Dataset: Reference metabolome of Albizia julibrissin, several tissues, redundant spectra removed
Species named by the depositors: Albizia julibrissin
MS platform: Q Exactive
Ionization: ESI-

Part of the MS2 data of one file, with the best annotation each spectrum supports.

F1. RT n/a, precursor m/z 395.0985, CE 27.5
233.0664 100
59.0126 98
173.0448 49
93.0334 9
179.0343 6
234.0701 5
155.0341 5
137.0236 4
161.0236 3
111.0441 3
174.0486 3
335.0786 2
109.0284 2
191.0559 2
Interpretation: C18H19O10-; most likely C18H20O10 as [M-H]-. No structure assigned. Likely class: Organooxygen compounds.
Peak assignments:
- m/z 173.0448 C7H9O5-
- m/z 179.0343 C9H7O4-
- m/z 233.0664 C9H13O7- loss of C9H6O3
Chance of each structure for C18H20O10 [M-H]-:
- CC(=O)OC1C(O)CC(O)(C(=O)O)CC1OC(=O)C=Cc1ccc(O)c(O)c1, p=10%
- CC(=O)OC1(C(=O)O)CC(O)C(OC(=O)C=Cc2ccc(O)c(O)c2)C(O)C1, p=3%
- none of these, p=87%

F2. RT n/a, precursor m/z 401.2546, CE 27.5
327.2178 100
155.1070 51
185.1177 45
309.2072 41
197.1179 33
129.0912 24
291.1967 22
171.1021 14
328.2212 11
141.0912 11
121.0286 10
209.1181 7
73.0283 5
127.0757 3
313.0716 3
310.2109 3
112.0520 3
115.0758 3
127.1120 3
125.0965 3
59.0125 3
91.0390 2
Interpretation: Composition C21H37O7-; not identified further. Likely class: Fatty Acyls.
Peak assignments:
- m/z 155.1070 C9H15O2-
- m/z 171.1021 C9H15O3-
- m/z 185.1177 C10H17O3-
- m/z 197.1179 C11H17O3-
- m/z 209.1181 C12H17O3- loss of C9H20O4
- m/z 291.1967 C18H27O3- loss of C3H10O4
- m/z 309.2072 C18H29O4- loss of C3H8O3
- m/z 327.2178 C18H31O5- loss of C3H6O2

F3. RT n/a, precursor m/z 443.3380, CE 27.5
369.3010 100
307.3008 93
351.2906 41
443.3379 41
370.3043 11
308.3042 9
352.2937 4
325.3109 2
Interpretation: Composition C25H47O6-; not identified further.
Peak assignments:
- m/z 307.3008 C21H39O- loss of C4H8O5
- m/z 351.2906 C22H39O3- loss of C3H8O3
- m/z 369.3010 C22H41O4- loss of C3H6O2
- m/z 443.3379 precursor

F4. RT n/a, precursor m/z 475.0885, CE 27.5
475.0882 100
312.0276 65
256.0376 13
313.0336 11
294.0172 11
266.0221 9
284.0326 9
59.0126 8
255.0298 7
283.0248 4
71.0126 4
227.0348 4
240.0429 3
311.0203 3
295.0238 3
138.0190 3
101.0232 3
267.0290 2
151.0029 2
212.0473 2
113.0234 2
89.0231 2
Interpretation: C22H19O12-; most likely C22H20O12 as [M-H]-. No structure assigned.
Peak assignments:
- m/z 227.0348 C13H7O4-
- m/z 256.0376 C14H8O5-•
- m/z 284.0326 C15H8O6-•
- m/z 475.0882 precursor
Chance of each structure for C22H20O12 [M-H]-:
- Ophioglonin 7-O-glucopyranoside, O=c1c2c(oc3cc(OC4OC(CO)C(O)C(O)C4O)cc(O)c13)-c1ccc(O)c(O)c1CO2, p=7%
- O=c1c(OC2OC(CO)C(O)C(O)C2O)c(-c2ccc(O)cc2)oc2cc3c(c(O)c12)OCO3, p=4%
- O=c1c2c(oc3cc(OC4OC(CO)C(O)C(O)C4O)cc(O)c13)-c1ccc(O)c(O)c1OC2, p=3%
- none of these, p=86%

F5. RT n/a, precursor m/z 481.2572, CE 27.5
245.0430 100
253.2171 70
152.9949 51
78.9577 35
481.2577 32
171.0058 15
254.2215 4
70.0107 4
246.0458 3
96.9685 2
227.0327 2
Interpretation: [M-H]- of LPG 16:1, C22H43O9P (rule-based lipid annotation). Double-bond position and branching are not determined.
Peak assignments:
- m/z 152.9949 C3H6O5P-
- m/z 171.0058 C3H8O6P-
- m/z 245.0430 C6H14O8P-
- m/z 253.2171 C16H29O2-
- m/z 481.2577 precursor

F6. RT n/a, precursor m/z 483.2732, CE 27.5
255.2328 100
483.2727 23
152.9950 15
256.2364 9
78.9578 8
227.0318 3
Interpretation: Fragments are those of a lysophosphatidylglycerol. Mass fits LPG 16:0, C22H45O9P, as [M-H]-.
Peak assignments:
- m/z 152.9950 C3H6O5P-
- m/z 255.2328 C16H31O2-
- m/z 483.2727 precursor

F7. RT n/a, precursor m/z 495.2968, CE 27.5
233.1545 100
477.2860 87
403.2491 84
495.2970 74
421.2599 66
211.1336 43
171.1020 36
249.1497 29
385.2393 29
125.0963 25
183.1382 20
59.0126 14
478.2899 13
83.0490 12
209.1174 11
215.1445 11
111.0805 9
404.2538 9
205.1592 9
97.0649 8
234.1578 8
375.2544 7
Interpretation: Composition C27H43O8-; not identified further.
Peak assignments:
- m/z 171.1020 C9H15O3-
- m/z 183.1382 C11H19O2-
- m/z 205.1592 C14H21O-
- m/z 211.1336 C12H19O3-
- m/z 215.1445 C15H19O-
- m/z 233.1545 C15H21O2-
- m/z 249.1497 C15H21O3-
- m/z 375.2544 C23H35O4- loss of C4H8O4
- m/z 385.2393 C24H33O4- loss of C3H10O4
- m/z 403.2491 C24H35O5- loss of C3H8O3
- m/z 421.2599 C24H37O6- loss of C3H6O2
- m/z 477.2860 C27H41O7- loss of H2O
- m/z 495.2970 precursor

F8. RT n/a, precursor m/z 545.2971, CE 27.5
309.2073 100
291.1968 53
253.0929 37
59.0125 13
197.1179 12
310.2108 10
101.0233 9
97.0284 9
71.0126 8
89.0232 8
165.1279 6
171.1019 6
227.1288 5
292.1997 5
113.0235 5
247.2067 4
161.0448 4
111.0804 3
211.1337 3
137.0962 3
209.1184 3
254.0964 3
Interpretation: Composition C27H45O11-; not identified further.
Peak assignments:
- m/z 165.1279 C11H17O-
- m/z 171.1019 C9H15O3-
- m/z 197.1179 C11H17O3-
- m/z 227.1288 C12H19O4-
- m/z 247.2067 C17H27O-
- m/z 253.0929 C9H17O8-
- m/z 291.1968 C18H27O3-
- m/z 309.2073 C18H29O4-

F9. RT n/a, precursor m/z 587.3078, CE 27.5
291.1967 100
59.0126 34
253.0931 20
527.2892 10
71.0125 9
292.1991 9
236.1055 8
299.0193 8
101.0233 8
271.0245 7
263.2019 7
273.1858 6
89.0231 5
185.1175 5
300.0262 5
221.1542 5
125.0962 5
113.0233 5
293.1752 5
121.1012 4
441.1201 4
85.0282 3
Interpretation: Composition C29H47O12-; not identified further.
Peak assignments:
- m/z 185.1175 C10H17O3-
- m/z 221.1542 C14H21O2-
- m/z 253.0931 C9H17O8-
- m/z 263.2019 C17H27O2-
- m/z 273.1858 C18H25O2-
- m/z 291.1967 C18H27O3-
- m/z 293.1752 C17H25O4-

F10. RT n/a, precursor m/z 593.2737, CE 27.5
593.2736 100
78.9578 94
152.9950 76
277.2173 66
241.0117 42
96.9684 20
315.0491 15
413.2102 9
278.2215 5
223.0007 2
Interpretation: Level 3: LPI 18:3 | C27H47O12P | [M-H]-. Double-bond position and branching are not determined.
Peak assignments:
- m/z 152.9950 C3H6O5P-
- m/z 241.0117 C6H10O8P-
- m/z 277.2173 C18H29O2-
- m/z 315.0491 C9H16O10P-
- m/z 413.2102 C21H34O6P- loss of C6H12O6
- m/z 593.2736 precursor

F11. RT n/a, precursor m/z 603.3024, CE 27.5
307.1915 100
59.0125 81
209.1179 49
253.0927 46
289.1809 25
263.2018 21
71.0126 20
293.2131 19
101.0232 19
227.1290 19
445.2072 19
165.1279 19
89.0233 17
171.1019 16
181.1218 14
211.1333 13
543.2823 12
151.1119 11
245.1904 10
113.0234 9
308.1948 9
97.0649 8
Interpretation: Composition C29H47O13-; not identified further.
Peak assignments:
- m/z 165.1279 C11H17O-
- m/z 171.1019 C9H15O3-
- m/z 209.1179 C12H17O3-
- m/z 211.1333 C12H19O3-
- m/z 227.1290 C12H19O4-
- m/z 245.1904 C17H25O-
- m/z 253.0927 C9H17O8-
- m/z 263.2018 C17H27O2-
- m/z 289.1809 C18H25O3-
- m/z 293.2131 C18H29O3-
- m/z 307.1915 C18H27O4-
- m/z 445.2072 C21H33O10- loss of C8H14O3
- m/z 543.2823 C27H43O11- loss of C2H4O2

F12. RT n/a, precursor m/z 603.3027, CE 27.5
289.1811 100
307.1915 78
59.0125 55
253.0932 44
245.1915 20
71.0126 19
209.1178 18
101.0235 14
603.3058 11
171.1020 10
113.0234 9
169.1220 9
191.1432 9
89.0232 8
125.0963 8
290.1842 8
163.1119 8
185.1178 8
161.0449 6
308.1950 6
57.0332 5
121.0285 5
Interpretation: Composition C29H47O13-; not identified further.
Peak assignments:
- m/z 125.0963 C8H13O-
- m/z 161.0449 C6H9O5-
- m/z 171.1020 C9H15O3-
- m/z 185.1178 C10H17O3-
- m/z 209.1178 C12H17O3-
- m/z 245.1915 C17H25O-
- m/z 253.0932 C9H17O8-
- m/z 289.1811 C18H25O3-
- m/z 307.1915 C18H27O4-
- m/z 603.3058 precursor

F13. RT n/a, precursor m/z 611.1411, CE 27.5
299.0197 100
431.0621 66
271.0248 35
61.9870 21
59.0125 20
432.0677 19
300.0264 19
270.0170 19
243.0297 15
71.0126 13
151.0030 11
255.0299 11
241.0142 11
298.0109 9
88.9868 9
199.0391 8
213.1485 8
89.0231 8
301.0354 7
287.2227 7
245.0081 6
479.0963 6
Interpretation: Composition C30H27O14-; not identified further.
Peak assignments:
- m/z 243.0297 C13H7O5-
- m/z 301.0354 C15H9O7-
- m/z 431.0621 C20H15O11- loss of C10H12O3

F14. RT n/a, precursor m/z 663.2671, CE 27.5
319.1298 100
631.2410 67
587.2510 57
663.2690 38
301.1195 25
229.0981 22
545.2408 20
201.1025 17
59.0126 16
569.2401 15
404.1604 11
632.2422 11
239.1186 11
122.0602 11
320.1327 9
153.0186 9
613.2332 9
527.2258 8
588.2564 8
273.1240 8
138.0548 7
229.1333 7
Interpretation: C34H39N4O10-; most likely C34H40N4O10 as [M-H]-. No structure assigned.
Peak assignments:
- m/z 153.0186 C7H5O4-
- m/z 201.1025 C12H13N2O-
- m/z 229.0981 C13H13N2O2-
- m/z 239.1186 C15H15N2O-
- m/z 273.1240 C15H17N2O3-
- m/z 301.1195 C16H17N2O4-
- m/z 319.1298 C16H19N2O5-
- m/z 404.1604 C20H24N2O7-•
- m/z 587.2510 C32H35N4O7- loss of C2H4O3
- m/z 631.2410 C33H35N4O9- loss of CH4O
- m/z 663.2690 precursor

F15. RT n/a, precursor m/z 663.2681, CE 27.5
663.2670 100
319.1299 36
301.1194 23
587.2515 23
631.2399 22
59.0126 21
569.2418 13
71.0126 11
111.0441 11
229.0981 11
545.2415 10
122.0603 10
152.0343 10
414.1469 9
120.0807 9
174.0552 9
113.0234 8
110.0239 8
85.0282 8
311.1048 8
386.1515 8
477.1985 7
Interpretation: C34H39N4O10-; most likely C34H40N4O10 as [M-H]-. No structure assigned.
Peak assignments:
- m/z 111.0441 C4H5N3O-•
- m/z 113.0234 C3H3N3O2-•
- m/z 152.0343 C5H4N4O2-•
- m/z 229.0981 C13H13N2O2-
- m/z 301.1194 C16H17N2O4-
- m/z 311.1048 C17H15N2O4-
- m/z 319.1299 C16H19N2O5-
- m/z 386.1515 C23H20N3O3-
- m/z 414.1469 C24H20N3O4-
- m/z 477.1985 C22H29N4O8- loss of C12H10O2
- m/z 545.2415 C30H33N4O6- loss of C4H6O4
- m/z 569.2418 C32H33N4O6- loss of C2H6O4
- m/z 587.2515 C32H35N4O7- loss of C2H4O3
- m/z 631.2399 C33H35N4O9- loss of CH4O
- m/z 663.2670 precursor

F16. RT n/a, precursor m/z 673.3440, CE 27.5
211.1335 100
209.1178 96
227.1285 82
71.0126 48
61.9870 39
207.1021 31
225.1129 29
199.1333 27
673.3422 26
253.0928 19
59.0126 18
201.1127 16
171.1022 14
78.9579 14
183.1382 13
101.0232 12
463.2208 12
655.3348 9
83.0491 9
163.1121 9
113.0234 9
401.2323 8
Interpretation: Composition C33H53O14-; not identified further.
Peak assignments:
- m/z 163.1121 C11H15O-
- m/z 171.1022 C9H15O3-
- m/z 199.1333 C11H19O3-
- m/z 201.1127 C10H17O4-
- m/z 207.1021 C12H15O3-
- m/z 209.1178 C12H17O3-
- m/z 211.1335 C12H19O3-
- m/z 225.1129 C12H17O4-
- m/z 227.1285 C12H19O4-
- m/z 253.0928 C9H17O8-
- m/z 401.2323 C24H33O5-
- m/z 655.3348 C33H51O13- loss of H2O
- m/z 673.3422 precursor

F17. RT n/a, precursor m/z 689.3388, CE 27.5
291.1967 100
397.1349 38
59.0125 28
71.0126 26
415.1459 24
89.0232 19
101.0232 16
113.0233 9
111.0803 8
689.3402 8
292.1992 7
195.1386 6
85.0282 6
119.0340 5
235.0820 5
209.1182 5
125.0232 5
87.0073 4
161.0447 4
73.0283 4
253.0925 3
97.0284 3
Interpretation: Composition C33H53O15-; not identified further. Likely class: Fatty Acyls.
Peak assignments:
- m/z 195.1386 C12H19O2-
- m/z 209.1182 C12H17O3-
- m/z 235.0820 C9H15O7-
- m/z 291.1967 C18H27O3-
- m/z 397.1349 C15H25O12-
- m/z 415.1459 C15H27O13-
- m/z 689.3402 precursor

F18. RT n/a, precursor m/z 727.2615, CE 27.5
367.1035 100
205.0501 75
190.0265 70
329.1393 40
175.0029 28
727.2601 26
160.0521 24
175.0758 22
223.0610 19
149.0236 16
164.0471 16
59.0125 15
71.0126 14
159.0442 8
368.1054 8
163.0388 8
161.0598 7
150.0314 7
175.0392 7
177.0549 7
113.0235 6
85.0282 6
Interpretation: C37H43O15-; most likely C37H44O15 as [M-H]-. No structure assigned. Likely class: Lignan glycosides.
Peak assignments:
- m/z 149.0236 C8H5O3-
- m/z 160.0521 C10H8O2-•
- m/z 164.0471 C9H8O3-•
- m/z 175.0392 C10H7O3-
- m/z 175.0758 C11H11O2-
- m/z 177.0549 C10H9O3-
- m/z 190.0265 C10H6O4-•
- m/z 205.0501 C11H9O4-
- m/z 223.0610 C11H11O5-
- m/z 329.1393 C19H21O5-
- m/z 367.1035 C17H19O9-
- m/z 727.2601 precursor
Chance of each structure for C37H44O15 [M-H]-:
- COc1cc(C2OCC(Cc3ccc(OC4OC(COC(=O)C=Cc5cc(OC)c(O)c(OC)c5)C(O)C(O)C4O)c(OC)c3)C2CO)ccc1O (in silico), p=11%
- none of these, p=89%

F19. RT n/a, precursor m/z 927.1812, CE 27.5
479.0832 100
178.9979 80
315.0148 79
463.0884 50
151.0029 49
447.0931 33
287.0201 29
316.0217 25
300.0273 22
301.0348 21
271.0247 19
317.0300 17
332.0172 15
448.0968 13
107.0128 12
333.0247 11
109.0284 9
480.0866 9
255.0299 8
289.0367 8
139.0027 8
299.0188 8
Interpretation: Composition C42H39O24-; not identified further.
Peak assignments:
- m/z 300.0273 C15H8O7-•
- m/z 301.0348 C15H9O7-
- m/z 316.0217 C15H8O8-•
- m/z 317.0300 C15H9O8-
- m/z 332.0172 C15H8O9-•
- m/z 333.0247 C15H9O9-
- m/z 447.0931 C21H19O11-
- m/z 463.0884 C21H19O12-
- m/z 479.0832 C21H19O13-
